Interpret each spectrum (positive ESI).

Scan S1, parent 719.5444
{155.1416, 3};{337.2364, 10} [C20H33O4+];{338.2406, 2};{353.2703, 2};{355.2852, 5};{365.2662, 13} [C20H38NaO4+];{366.2675, 3};{381.2951, 2};{383.3161, 3} [C23H43O4+];{547.3977, 15} [C31H56NaO6+ (loss of C10H20O2)];{548.3974, 5};{575.4286, 7} [C33H60NaO6+ (loss of C8H16O2)];{576.4342, 3};{719.5450, 100} [C41H76NaO8+ precursor]
Call: C41H76NaO8+; most likely C41H76O8 as [M+Na]+. No structure assigned. Estimated probability 0.91. tR 12.5 min.

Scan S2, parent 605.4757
{95.0855, 2} [C7H11+];{109.1014, 2} [C8H13+];{155.1427, 9} [C10H19O+];{183.1732, 4} [C12H23O+];{383.3158, 14} [C23H43O4+];{384.3214, 4};{405.2973, 8} [C23H42NaO4+];{411.3465, 25} [C25H47O4+ (loss of C10H19NaO2)];{412.3502, 6};{413.3543, 2};{433.3313, 13};{434.3301, 3};{439.3720, 3};{605.4764, 100} [C35H66NaO6+ precursor]
Call: Tentative composition C35H66NaO6+. tR 12.3 min.

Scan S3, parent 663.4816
{127.1106, 2} [C8H15O+];{309.2039, 9} [C16H30NaO4+];{310.2068, 2};{327.2546, 4};{328.2560, 2};{337.2364, 12} [C20H33O4+];{338.2370, 2};{353.2703, 3};{355.2828, 4} [C21H39O4+];{491.3327, 5} [C27H48NaO6+ (loss of C10H20O2)];{492.3381, 2};{519.3664, 19} [C29H52NaO6+ (loss of C8H16O2)];{520.3687, 7};{663.4814, 100} [C37H68NaO8+ precursor]
Call: C37H68NaO8+; most likely C37H68O8 as [M+Na]+. No structure assigned. Estimated probability 0.94. tR 11.3 min.

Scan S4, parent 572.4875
{85.1016, 3};{95.0863, 5} [C7H11+];{137.1337, 6};{155.1422, 31} [C10H19O+];{156.1463, 3};{355.2802, 5};{383.3155, 100} [C23H43O4+ (loss of C10H23NO2)];{384.3187, 17};{385.3214, 3};{405.3008, 15};{411.3506, 4}
Call: [M+NH4]+ of TG 30:0, C33H62O6 (rule-based lipid annotation). tR 11.7 min.

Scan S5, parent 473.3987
{135.0790, 4};{137.0941, 4};{147.0805, 7} [C10H11O+];{149.0965, 8} [C10H13O+];{153.0913, 5} [C9H13O2+];{164.0830, 24};{165.0908, 100} [C10H13O2+];{166.0940, 13};{205.1235, 5};{207.1017, 77} [C12H15O3+];{208.1046, 11};{430.3811, 58};{431.3850, 17};{432.3886, 4}
Call: C31H52O3, [M+H]+: alpha-TOCHOPHERYL ACETATE or an isomer (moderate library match). CC(=O)Oc1c(C)c(C)c2c(c1C)CCC(C)(CCCC(C)CCCC(C)CCCC(C)C)O2 Chain, branch and double-bond positions are not determined. (Prenol lipids). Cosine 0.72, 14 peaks. tR 11.4 min.

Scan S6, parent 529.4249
{151.0757, 6} [C9H11O2+];{165.0921, 23};{166.0934, 4};{205.1209, 9};{207.1019, 100} [C12H15O3+];{208.1044, 12};{221.1171, 19} [C13H17O3+];{247.1332, 9} [C15H19O3+];{413.3797, 17};{414.3829, 5};{431.3882, 38} [C29H51O2+ (loss of C5H6O2)];{432.3911, 6};{473.3997, 28} [C31H53O3+ (loss of C3H4O)];{474.4007, 6}
Call: The ion is C34H57O4+. Class: Prenol lipids. Estimated probability 0.95. tR 11.2 min.

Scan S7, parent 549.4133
{127.1115, 11} [C8H15O+];{137.1324, 2};{155.1432, 14} [C10H19O+];{207.1017, 7} [C12H15O3+];{355.2850, 45} [C21H39O4+ (loss of C10H19NaO2)];{356.2887, 11};{357.2948, 2};{377.2673, 20};{378.2708, 4};{383.3153, 20} [C23H43O4+ (loss of C8H15NaO2)];{384.3206, 5};{405.2982, 8} [C23H42NaO4+ (loss of C8H16O2)];{406.3055, 2};{549.4131, 100} [C31H58NaO6+ precursor]
Call: C31H58NaO6+; most likely C31H58O6 as [M+Na]+. No structure assigned. Class: Glycerolipids. Estimated probability 0.99. tR 11.2 min.

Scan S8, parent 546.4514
{165.0907, 11} [C10H13O2+];{207.1015, 100} [C12H15O3+];{208.1048, 13};{247.1329, 4} [C15H19O3+]
Call: C34H60NO4+; most likely C34H56O4 as [M+NH4]+. No structure assigned. Class: Prenol lipids. Estimated probability 0.95. tR 11.3 min.
Ranked candidates for C34H56O4 [M+NH4]+: CC(=O)Oc1c(C)c(C)c2c(c1C)CCC(C)(C(CC=O)CCCC(C)CCCC(C)CCCC(C)C)O2 (in silico): 0.07 | CC(=O)Oc1c(C)c(C)c2c(c1C)CCC(C)(C(CCCC(C)CCCC(C)CCCC(C)C)C(C)=O)O2 (in silico): 0.03 | something else: 0.90

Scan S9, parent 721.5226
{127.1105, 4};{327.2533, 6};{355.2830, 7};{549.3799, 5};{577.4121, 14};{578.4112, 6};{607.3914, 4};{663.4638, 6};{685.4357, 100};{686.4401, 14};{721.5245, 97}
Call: No annotation. tR 11.8 min.

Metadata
Source given for the study: food metagenome
Acquired on: maXis
Study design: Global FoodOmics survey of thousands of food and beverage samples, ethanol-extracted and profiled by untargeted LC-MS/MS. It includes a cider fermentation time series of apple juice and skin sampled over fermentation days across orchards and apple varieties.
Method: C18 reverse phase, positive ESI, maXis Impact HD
Extract: ethanol-water
Material: food
Project: GFOP - Food - Plate1-26;28
Tags: Food, Global FoodOmics, GFOP, Beverage
